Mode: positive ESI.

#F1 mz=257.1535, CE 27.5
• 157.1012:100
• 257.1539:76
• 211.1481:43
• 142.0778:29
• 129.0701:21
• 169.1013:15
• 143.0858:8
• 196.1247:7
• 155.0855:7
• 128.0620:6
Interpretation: Ion formula C17H21O2+; adduct and structure open.
Assigned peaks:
257.1539 C17H21O2+ (precursor)
211.1481 C16H19+ loss of CH2O2
169.1013 C13H13+ loss of C4H8O2
157.1012 C12H13+
155.0855 C12H11+
143.0858 C11H11+
142.0778 C11H10+•
129.0701 C10H9+

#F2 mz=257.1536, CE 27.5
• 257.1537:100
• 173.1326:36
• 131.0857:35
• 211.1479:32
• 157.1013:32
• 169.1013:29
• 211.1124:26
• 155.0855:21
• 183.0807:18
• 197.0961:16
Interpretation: Ion formula C17H21O2+; adduct and structure open.
Assigned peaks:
257.1537 C17H21O2+ (precursor)
211.1479 C16H19+ loss of CH2O2
211.1124 C15H15O+ loss of C2H6O
197.0961 C14H13O+ loss of C3H8O
183.0807 C13H11O+ loss of C4H10O
173.1326 C13H17+ loss of C4H4O2
169.1013 C13H13+ loss of C4H8O2
157.1013 C12H13+
155.0855 C12H11+
131.0857 C10H11+

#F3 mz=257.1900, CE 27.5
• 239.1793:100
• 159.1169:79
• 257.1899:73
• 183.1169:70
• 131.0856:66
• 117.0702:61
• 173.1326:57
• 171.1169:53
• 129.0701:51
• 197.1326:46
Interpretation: Ion formula C18H25O+; adduct and structure open.
Assigned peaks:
257.1899 C18H25O+ (precursor)
239.1793 C18H23+ loss of H2O
197.1326 C15H17+ loss of C3H8O
183.1169 C14H15+ loss of C4H10O
173.1326 C13H17+ loss of C5H8O
171.1169 C13H15+ loss of C5H10O
159.1169 C12H15+ loss of C6H10O
131.0856 C10H11+
129.0701 C10H9+
117.0702 C9H9+

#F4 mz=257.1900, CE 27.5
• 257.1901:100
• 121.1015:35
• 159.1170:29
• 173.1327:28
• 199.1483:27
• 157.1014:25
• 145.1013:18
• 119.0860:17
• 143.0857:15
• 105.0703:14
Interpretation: Ion formula C18H25O+; adduct and structure open.
Assigned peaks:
257.1901 C18H25O+ (precursor)
199.1483 C15H19+ loss of C3H6O
173.1327 C13H17+ loss of C5H8O
159.1170 C12H15+ loss of C6H10O
157.1014 C12H13+
145.1013 C11H13+
143.0857 C11H11+
121.1015 C9H13+
119.0860 C9H11+
105.0703 C8H9+

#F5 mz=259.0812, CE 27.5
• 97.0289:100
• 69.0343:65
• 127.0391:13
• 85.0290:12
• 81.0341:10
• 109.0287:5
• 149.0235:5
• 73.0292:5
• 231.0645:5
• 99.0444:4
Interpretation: Ion formula C11H15O7+; adduct and structure open.
Assigned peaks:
149.0235 C8H5O3+
127.0391 C6H7O3+
109.0287 C6H5O2+
99.0444 C5H7O2+
97.0289 C5H5O2+
85.0290 C4H5O2+
81.0341 C5H5O+
73.0292 C3H5O2+
69.0343 C4H5O+

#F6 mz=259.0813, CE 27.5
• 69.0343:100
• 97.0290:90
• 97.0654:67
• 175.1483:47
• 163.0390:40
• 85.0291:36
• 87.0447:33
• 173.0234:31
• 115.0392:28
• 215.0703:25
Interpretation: Ion formula C11H15O7+; adduct and structure open.
Assigned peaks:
163.0390 C9H7O3+ loss of C2H8O4
115.0392 C5H7O3+
97.0654 C6H9O+
97.0290 C5H5O2+
87.0447 C4H7O2+
85.0291 C4H5O2+
69.0343 C4H5O+

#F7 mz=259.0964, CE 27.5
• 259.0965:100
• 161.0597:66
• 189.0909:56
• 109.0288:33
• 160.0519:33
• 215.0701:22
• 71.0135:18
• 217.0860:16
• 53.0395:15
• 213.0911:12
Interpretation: Ion formula C15H15O4+; adduct and structure open.
Assigned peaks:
259.0965 C15H15O4+ (precursor)
217.0860 C13H13O3+ loss of C2H2O
215.0701 C13H11O3+ loss of C2H4O
213.0911 C14H13O2+ loss of CH2O2
189.0909 C12H13O2+ loss of C3H2O2
161.0597 C10H9O2+ loss of C5H6O2
160.0519 C10H8O2+•
109.0288 C6H5O2+
71.0135 C3H3O2+
53.0395 C4H5+

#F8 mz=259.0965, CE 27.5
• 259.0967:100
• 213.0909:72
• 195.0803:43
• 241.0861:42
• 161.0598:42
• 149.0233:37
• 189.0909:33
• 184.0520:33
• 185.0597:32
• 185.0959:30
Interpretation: Ion formula C15H15O4+; adduct and structure open.
Assigned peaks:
259.0967 C15H15O4+ (precursor)
241.0861 C15H13O3+ loss of H2O
213.0909 C14H13O2+ loss of CH2O2
195.0803 C14H11O+ loss of CH2O2 + H2O
189.0909 C12H13O2+ loss of C3H2O2
185.0959 C13H13O+ loss of C2H2O3
185.0597 C12H9O2+ loss of C3H6O2
184.0520 C12H8O2+•
161.0598 C10H9O2+ loss of C5H6O2
149.0233 C8H5O3+

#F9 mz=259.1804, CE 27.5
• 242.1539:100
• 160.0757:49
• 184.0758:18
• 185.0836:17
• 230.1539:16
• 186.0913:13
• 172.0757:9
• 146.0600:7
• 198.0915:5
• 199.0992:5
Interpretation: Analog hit: Piperine | O=C(C=CC=Cc1ccc2c(c1)OCO2)N1CCCCC1 | [M+NH4]+ | delta -43.9898 | -CO2. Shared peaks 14, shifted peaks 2. Formula C16H19NO, [M+NH4]+. Probably a carboxyl group missing; the site is not known. The formula is firmer than the structure.
Assigned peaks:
242.1539 C16H20NO+ loss of NH3
230.1539 C15H20NO+ loss of CH3N
186.0913 C12H12NO+ loss of C4H11N
185.0836 C12H11NO+•
172.0757 C11H10NO+ loss of C5H13N
160.0757 C10H10NO+ loss of C6H13N
146.0600 C9H8NO+

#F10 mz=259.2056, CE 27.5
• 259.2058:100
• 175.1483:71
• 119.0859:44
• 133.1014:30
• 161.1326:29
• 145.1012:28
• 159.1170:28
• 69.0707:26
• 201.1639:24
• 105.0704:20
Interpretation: Ion formula C18H27O+; adduct and structure open.
Assigned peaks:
259.2058 C18H27O+ (precursor)
201.1639 C15H21+ loss of C3H6O
175.1483 C13H19+ loss of C5H8O
161.1326 C12H17+ loss of C6H10O
159.1170 C12H15+
145.1012 C11H13+
133.1014 C10H13+
119.0859 C9H11+
105.0704 C8H9+
69.0707 C5H9+

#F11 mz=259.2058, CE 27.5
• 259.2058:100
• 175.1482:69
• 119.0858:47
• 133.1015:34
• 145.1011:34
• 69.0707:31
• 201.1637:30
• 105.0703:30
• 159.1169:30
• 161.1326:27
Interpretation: Ion formula C18H27O+; adduct and structure open.
Assigned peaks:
259.2058 C18H27O+ (precursor)
201.1637 C15H21+ loss of C3H6O
175.1482 C13H19+ loss of C5H8O
161.1326 C12H17+ loss of C6H10O
159.1169 C12H15+
145.1011 C11H13+
133.1015 C10H13+
119.0858 C9H11+
105.0703 C8H9+
69.0707 C5H9+

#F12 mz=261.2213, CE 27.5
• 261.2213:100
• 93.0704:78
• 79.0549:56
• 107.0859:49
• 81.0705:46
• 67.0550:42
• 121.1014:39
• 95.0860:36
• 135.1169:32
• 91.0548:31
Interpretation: Ion formula C18H29O+; adduct and structure open.
Assigned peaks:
261.2213 C18H29O+ (precursor)
135.1169 C10H15+
121.1014 C9H13+
107.0859 C8H11+
95.0860 C7H11+
93.0704 C7H9+
91.0548 C7H7+
81.0705 C6H9+
79.0549 C6H7+
67.0550 C5H7+

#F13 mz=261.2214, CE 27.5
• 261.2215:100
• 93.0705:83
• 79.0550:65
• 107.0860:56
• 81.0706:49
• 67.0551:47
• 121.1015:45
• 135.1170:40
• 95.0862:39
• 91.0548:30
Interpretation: Ion formula C18H29O+; adduct and structure open.
Assigned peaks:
261.2215 C18H29O+ (precursor)
135.1170 C10H15+
121.1015 C9H13+
107.0860 C8H11+
95.0862 C7H11+
93.0705 C7H9+
91.0548 C7H7+
81.0706 C6H9+
79.0550 C6H7+
67.0551 C5H7+

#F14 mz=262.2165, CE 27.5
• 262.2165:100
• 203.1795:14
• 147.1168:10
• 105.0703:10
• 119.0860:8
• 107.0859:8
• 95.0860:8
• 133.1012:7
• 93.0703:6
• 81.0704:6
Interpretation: Ion formula C17H28NO+; adduct and structure open.
Assigned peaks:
262.2165 C17H28NO+ (precursor)
203.1795 C15H23+ loss of C2H5NO
147.1168 C11H15+
133.1012 C10H13+
119.0860 C9H11+
107.0859 C8H11+
105.0703 C8H9+
95.0860 C7H11+
93.0703 C7H9+
81.0704 C6H9+

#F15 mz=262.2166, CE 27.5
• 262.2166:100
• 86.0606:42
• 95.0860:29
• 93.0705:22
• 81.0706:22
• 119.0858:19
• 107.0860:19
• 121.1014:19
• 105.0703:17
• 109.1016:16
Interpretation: Ion formula C17H28NO+; adduct and structure open.
Assigned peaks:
262.2166 C17H28NO+ (precursor)
121.1014 C9H13+
119.0858 C9H11+
109.1016 C8H13+
107.0860 C8H11+
105.0703 C8H9+
95.0860 C7H11+
93.0705 C7H9+
86.0606 C4H8NO+
81.0706 C6H9+

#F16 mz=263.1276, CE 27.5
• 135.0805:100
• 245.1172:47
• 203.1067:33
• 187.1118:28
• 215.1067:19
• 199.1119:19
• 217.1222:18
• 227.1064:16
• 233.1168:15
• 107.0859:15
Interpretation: Ion formula C15H19O4+; adduct and structure open.
Assigned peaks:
245.1172 C15H17O3+ loss of H2O
233.1168 C14H17O3+ loss of CH2O
227.1064 C15H15O2+ loss of 2 H2O
217.1222 C14H17O2+ loss of CH2O2
215.1067 C14H15O2+ loss of CH4O2
203.1067 C13H15O2+ loss of C2H4O2
199.1119 C14H15O+ loss of CH2O2 + H2O
187.1118 C13H15O+ loss of C2H4O3
135.0805 C9H11O+
107.0859 C8H11+

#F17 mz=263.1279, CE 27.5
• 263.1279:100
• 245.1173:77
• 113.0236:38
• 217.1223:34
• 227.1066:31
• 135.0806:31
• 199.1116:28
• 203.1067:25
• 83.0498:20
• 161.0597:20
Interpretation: Likely formula C15H18O4 ([M+H]+, ion C15H19O4+). Class: Prenol lipids.
Assigned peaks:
263.1279 C15H19O4+ (precursor)
245.1173 C15H17O3+ loss of H2O
227.1066 C15H15O2+ loss of 2 H2O
217.1223 C14H17O2+ loss of CH2O2
203.1067 C13H15O2+ loss of C2H4O2
199.1116 C14H15O+ loss of CH2O2 + H2O
161.0597 C10H9O2+
135.0806 C9H11O+
113.0236 C5H5O3+
83.0498 C5H7O+

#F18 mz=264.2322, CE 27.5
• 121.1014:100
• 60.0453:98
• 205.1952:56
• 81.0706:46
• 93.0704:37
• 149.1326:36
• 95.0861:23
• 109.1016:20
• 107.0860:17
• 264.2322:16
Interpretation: Ion formula C17H30NO+; adduct and structure open. Class: Prenol lipids.
Assigned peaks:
264.2322 C17H30NO+ (precursor)
205.1952 C15H25+ loss of C2H5NO
149.1326 C11H17+
121.1014 C9H13+
109.1016 C8H13+
107.0860 C8H11+
95.0861 C7H11+
93.0704 C7H9+
81.0706 C6H9+
60.0453 C2H6NO+
Structure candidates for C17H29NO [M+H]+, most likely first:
CC(=O)NC1(C)CCC(C(C)=CC=CC(C)C)CC1 0.16
CC(=O)NC(C)(CCC=C(C)C)C1CC=C(C)CC1 (in silico) 0.06
CC(=O)NC12CCCC(C)(CCC3C1CC3(C)C)C2 0.04
other 0.74

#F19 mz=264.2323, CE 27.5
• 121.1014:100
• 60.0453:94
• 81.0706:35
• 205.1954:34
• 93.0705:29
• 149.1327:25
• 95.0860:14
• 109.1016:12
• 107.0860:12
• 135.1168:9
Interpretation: Ion formula C17H30NO+; adduct and structure open. Class: Prenol lipids.
Assigned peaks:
205.1954 C15H25+ loss of C2H5NO
149.1327 C11H17+
135.1168 C10H15+
121.1014 C9H13+
109.1016 C8H13+
107.0860 C8H11+
95.0860 C7H11+
93.0705 C7H9+
81.0706 C6H9+
60.0453 C2H6NO+
Structure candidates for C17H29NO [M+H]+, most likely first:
CC(=O)NC1(C)CCC(C(C)=CC=CC(C)C)CC1 0.16
CC(=O)NC(C)(CCC=C(C)C)C1CC=C(C)CC1 (in silico) 0.06
CC(=O)NC12CCCC(C)(CCC3C1CC3(C)C)C2 0.04
other 0.74

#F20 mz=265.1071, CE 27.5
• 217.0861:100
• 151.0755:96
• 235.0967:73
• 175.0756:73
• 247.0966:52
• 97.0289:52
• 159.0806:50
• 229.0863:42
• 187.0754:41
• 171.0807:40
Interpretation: Level 4: C14H17O5+.
Assigned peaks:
247.0966 C14H15O4+ loss of H2O
235.0967 C13H15O4+ loss of CH2O
229.0863 C14H13O3+ loss of 2 H2O
217.0861 C13H13O3+ loss of CH4O2
187.0754 C12H11O2+ loss of C2H6O3
175.0756 C11H11O2+ loss of C3H6O3
171.0807 C12H11O+ loss of C2H6O4
159.0806 C11H11O+
151.0755 C9H11O2+
97.0289 C5H5O2+

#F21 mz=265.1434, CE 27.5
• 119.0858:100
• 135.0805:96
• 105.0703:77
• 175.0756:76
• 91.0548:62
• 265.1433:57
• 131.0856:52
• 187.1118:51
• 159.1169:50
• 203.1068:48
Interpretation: Level 3: related to the [M+H]+ ion of Glechomafuran, Cc1coc2c1CC1OC1(C)CCC1OC1(C)C2, with +O (+15.9949 Da). 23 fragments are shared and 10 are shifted. Ion C15H21O4+, neutral C15H20O4. The scaffold is a hypothesis.
Assigned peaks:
265.1433 C15H21O4+ (precursor)
187.1118 C13H15O+ loss of C2H6O3
175.0756 C11H11O2+ loss of C4H10O2
159.1169 C12H15+
135.0805 C9H11O+
131.0856 C10H11+
119.0858 C9H11+
105.0703 C8H9+
91.0548 C7H7+

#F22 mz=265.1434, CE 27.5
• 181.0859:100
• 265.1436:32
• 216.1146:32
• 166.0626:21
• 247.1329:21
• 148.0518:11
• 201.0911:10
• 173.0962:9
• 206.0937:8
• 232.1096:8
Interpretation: Ion formula C15H21O4+; adduct and structure open.
Assigned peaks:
265.1436 C15H21O4+ (precursor)
247.1329 C15H19O3+ loss of H2O
216.1146 C14H16O2+•
201.0911 C13H13O2+ loss of C2H8O2
181.0859 C10H13O3+ loss of C5H8O
173.0962 C12H13O+ loss of C3H8O3
166.0626 C9H10O3+•
148.0518 C9H8O2+•

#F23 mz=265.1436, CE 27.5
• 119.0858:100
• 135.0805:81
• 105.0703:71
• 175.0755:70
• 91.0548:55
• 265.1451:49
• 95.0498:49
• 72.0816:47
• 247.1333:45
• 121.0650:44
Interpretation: Ion formula C15H21O4+; adduct and structure open.
Assigned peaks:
265.1451 C15H21O4+ (precursor)
247.1333 C15H19O3+ loss of H2O
175.0755 C11H11O2+ loss of C4H10O2
135.0805 C9H11O+
121.0650 C8H9O+
119.0858 C9H11+
105.0703 C8H9+
95.0498 C6H7O+
91.0548 C7H7+

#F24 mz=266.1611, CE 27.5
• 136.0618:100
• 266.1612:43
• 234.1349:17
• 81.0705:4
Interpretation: Likely formula C12H19N5O2 ([M+H]+, ion C12H20N5O2+).
Assigned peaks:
266.1612 C12H20N5O2+ (precursor)
234.1349 C11H16N5O+ loss of CH4O
136.0618 C5H6N5+

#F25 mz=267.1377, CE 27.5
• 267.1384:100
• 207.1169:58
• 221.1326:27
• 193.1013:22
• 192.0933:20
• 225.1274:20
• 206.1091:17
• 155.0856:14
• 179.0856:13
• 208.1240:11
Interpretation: Ion formula C18H19O2+; adduct and structure open.
Assigned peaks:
267.1384 C18H19O2+ (precursor)
225.1274 C16H17O+ loss of C2H2O
221.1326 C17H17+ loss of CH2O2
208.1240 C16H16+•
207.1169 C16H15+ loss of C2H4O2
206.1091 C16H14+•
193.1013 C15H13+ loss of C3H6O2
192.0933 C15H12+•
179.0856 C14H11+ loss of C4H8O2
155.0856 C12H11+

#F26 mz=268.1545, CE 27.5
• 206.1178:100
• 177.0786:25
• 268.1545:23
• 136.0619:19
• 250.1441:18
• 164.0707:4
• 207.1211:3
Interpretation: Best ion formula, uncertain: C14H22NO4+.
Assigned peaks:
268.1545 C14H22NO4+ (precursor)
250.1441 C14H20NO3+ loss of H2O
206.1178 C12H16NO2+ loss of C2H6O2
177.0786 C10H11NO2+•

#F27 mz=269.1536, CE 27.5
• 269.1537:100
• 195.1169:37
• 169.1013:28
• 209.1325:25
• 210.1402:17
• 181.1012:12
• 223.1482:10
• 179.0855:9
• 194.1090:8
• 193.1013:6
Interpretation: Ion formula C18H21O2+; adduct and structure open.
Assigned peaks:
269.1537 C18H21O2+ (precursor)
223.1482 C17H19+ loss of CH2O2
210.1402 C16H18+•
209.1325 C16H17+ loss of C2H4O2
195.1169 C15H15+ loss of C3H6O2
194.1090 C15H14+•
193.1013 C15H13+ loss of C3H8O2
181.1012 C14H13+ loss of C4H8O2
179.0855 C14H11+ loss of C4H10O2
169.1013 C13H13+
Structure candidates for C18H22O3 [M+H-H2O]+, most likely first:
Arohynapene A, Cc1ccc2c(c1C=CC=CC(=O)O)C(C)CC(C)C2O 0.19
Arohynapene B, CC1Cc2ccc(CO)c(C=CC=CC(=O)O)c2C(C)C1 0.07
Tanzawaic acid D, Cc1ccc2c(c1C=CC=CC(=O)O)C(C)CC(C)(O)C2 0.04
Tanzawaic acid X, Cc1ccc2c(c1C=CC=CC(=O)O)C(C)CC(CO)C2 0.03
other 0.67

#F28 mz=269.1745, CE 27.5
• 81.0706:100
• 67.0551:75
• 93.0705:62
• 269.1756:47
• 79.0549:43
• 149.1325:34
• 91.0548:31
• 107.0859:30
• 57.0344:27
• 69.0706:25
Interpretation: Ion formula C15H25O4+; adduct and structure open.
Assigned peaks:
269.1756 C15H25O4+ (precursor)
149.1325 C11H17+
107.0859 C8H11+
93.0705 C7H9+
91.0548 C7H7+
81.0706 C6H9+
79.0549 C6H7+
69.0706 C5H9+
67.0551 C5H7+
57.0344 C3H5O+

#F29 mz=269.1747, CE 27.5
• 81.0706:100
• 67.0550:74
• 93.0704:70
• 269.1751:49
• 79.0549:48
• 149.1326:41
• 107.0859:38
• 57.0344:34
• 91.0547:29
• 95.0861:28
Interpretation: Ion formula C15H25O4+; adduct and structure open.
Assigned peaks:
269.1751 C15H25O4+ (precursor)
149.1326 C11H17+
107.0859 C8H11+
95.0861 C7H11+
93.0704 C7H9+
91.0547 C7H7+
81.0706 C6H9+
79.0549 C6H7+
67.0550 C5H7+
57.0344 C3H5O+

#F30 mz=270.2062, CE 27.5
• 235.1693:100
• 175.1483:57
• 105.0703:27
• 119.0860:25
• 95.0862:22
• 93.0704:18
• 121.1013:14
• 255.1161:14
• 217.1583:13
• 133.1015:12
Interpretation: Likely formula C15H24O3 ([M+NH4]+, ion C15H28NO3+).
Assigned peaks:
235.1693 C15H23O2+ loss of H2O + NH3
217.1583 C15H21O+ loss of 2 H2O + NH3
175.1483 C13H19+ loss of C2H9NO3
133.1015 C10H13+
121.1013 C9H13+
119.0860 C9H11+
105.0703 C8H9+
95.0862 C7H11+
93.0704 C7H9+

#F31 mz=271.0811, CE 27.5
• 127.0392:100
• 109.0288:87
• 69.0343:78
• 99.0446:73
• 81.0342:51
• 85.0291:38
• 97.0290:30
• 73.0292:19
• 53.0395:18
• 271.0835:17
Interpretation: Ion formula C12H15O7+; adduct and structure open.
Assigned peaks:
271.0835 C12H15O7+ (precursor)
127.0392 C6H7O3+
109.0288 C6H5O2+
99.0446 C5H7O2+
97.0290 C5H5O2+
85.0291 C4H5O2+
81.0342 C5H5O+
73.0292 C3H5O2+
69.0343 C4H5O+
53.0395 C4H5+

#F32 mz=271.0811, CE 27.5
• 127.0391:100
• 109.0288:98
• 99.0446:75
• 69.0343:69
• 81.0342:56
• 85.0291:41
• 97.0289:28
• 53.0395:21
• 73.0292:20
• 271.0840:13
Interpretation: Ion formula C12H15O7+; adduct and structure open.
Assigned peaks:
271.0840 C12H15O7+ (precursor)
127.0391 C6H7O3+
109.0288 C6H5O2+
99.0446 C5H7O2+
97.0289 C5H5O2+
85.0291 C4H5O2+
81.0342 C5H5O+
73.0292 C3H5O2+
69.0343 C4H5O+
53.0395 C4H5+

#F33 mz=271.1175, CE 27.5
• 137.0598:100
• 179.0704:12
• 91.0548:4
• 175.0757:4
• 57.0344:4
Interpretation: Likely formula C13H18O6 ([M+H]+, ion C13H19O6+).
Assigned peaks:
179.0704 C10H11O3+ loss of C3H8O3
175.0757 C11H11O2+ loss of C2H8O4
137.0598 C8H9O2+
91.0548 C7H7+
Structure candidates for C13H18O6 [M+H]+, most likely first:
COc1cc(CCC(=O)OCC(O)CO)ccc1O (in silico) 0.10
COc1ccc(CCC(=O)OCC(O)CO)cc1O (in silico) 0.03
COc1cc(CCC(=O)OC(CO)CO)ccc1O (in silico) 0.03
other 0.84

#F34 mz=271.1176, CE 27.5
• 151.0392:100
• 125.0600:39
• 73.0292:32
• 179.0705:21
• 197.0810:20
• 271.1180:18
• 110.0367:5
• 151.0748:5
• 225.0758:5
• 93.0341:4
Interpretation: Likely formula C13H18O6 ([M+H]+, ion C13H19O6+).
Assigned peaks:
271.1180 C13H19O6+ (precursor)
225.0758 C11H13O5+ loss of C2H6O
197.0810 C10H13O4+ loss of C3H6O2
179.0705 C10H11O3+ loss of C3H8O3
151.0748 C9H11O2+
151.0392 C8H7O3+
125.0600 C7H9O2+
73.0292 C3H5O2+
Structure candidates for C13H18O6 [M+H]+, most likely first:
COc1cc(C(=O)CCOCC(O)CO)ccc1O (in silico) 0.18
other 0.82

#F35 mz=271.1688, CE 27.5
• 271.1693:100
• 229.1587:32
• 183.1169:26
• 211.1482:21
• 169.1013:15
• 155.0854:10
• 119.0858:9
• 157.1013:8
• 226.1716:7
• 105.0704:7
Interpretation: Ion formula C18H23O2+; adduct and structure open.
Assigned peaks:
271.1693 C18H23O2+ (precursor)
229.1587 C16H21O+ loss of C2H2O
226.1716 C17H22+•
211.1482 C16H19+ loss of C2H4O2
183.1169 C14H15+ loss of C4H8O2
169.1013 C13H13+
157.1013 C12H13+
155.0854 C12H11+
119.0858 C9H11+
105.0704 C8H9+

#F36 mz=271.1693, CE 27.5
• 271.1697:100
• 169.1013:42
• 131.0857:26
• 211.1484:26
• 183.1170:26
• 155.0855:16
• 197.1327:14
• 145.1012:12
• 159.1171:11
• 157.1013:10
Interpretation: Ion formula C18H23O2+; adduct and structure open.
Assigned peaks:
271.1697 C18H23O2+ (precursor)
211.1484 C16H19+ loss of C2H4O2
197.1327 C15H17+ loss of C3H6O2
183.1170 C14H15+ loss of C4H8O2
169.1013 C13H13+
159.1171 C12H15+
157.1013 C12H13+
155.0855 C12H11+
145.1012 C11H13+
131.0857 C10H11+

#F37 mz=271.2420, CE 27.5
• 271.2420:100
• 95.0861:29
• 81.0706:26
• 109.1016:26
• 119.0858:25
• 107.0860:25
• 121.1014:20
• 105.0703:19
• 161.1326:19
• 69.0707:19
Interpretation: Ion formula C20H31+; adduct and structure open.
Assigned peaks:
271.2420 C20H31+ (precursor)
161.1326 C12H17+
121.1014 C9H13+
119.0858 C9H11+
109.1016 C8H13+
107.0860 C8H11+
105.0703 C8H9+
95.0861 C7H11+
81.0706 C6H9+
69.0707 C5H9+

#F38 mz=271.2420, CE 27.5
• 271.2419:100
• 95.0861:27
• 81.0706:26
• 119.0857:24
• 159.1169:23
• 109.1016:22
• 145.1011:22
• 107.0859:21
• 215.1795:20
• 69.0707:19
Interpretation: Ion formula C20H31+; adduct and structure open.
Assigned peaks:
271.2419 C20H31+ (precursor)
215.1795 C16H23+ loss of C4H8
159.1169 C12H15+
145.1011 C11H13+
119.0857 C9H11+
109.1016 C8H13+
107.0859 C8H11+
95.0861 C7H11+
81.0706 C6H9+
69.0707 C5H9+

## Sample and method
Study organism: Schisandra chinensis
Instrument: Q Exactive
Data set: Reference metabolome of Schisandra chinensis, several tissues, redundant spectra removed
